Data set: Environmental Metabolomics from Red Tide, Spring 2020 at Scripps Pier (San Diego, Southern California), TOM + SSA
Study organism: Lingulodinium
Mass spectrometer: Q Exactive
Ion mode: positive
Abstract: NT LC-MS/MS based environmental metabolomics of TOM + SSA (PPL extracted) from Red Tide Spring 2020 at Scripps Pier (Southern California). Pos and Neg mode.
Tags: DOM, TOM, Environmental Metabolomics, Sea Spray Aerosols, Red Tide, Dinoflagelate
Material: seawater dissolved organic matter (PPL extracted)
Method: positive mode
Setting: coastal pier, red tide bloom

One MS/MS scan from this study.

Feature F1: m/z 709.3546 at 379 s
84.081 ... 22 C5H10N+, 86.097 ... 100 C5H12N+, 120.081 ... 90, 141.102 ... 70 C7H13N2O+, 169.097 ... 53 C8H13N2O2+, 201.123 ... 25 C9H17N2O3+, 217.134 ... 41 C13H17N2O+, 360.155 ... 70 C18H22N3O5+, 431.193 ... 35 C21H27N4O6+, 709.353 ... 25 C36H49N6O9+ precursor
What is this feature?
Likely formula C36H48N6O9 ([M+H]+, ion C36H49N6O9+). Likely class: Polypeptides.
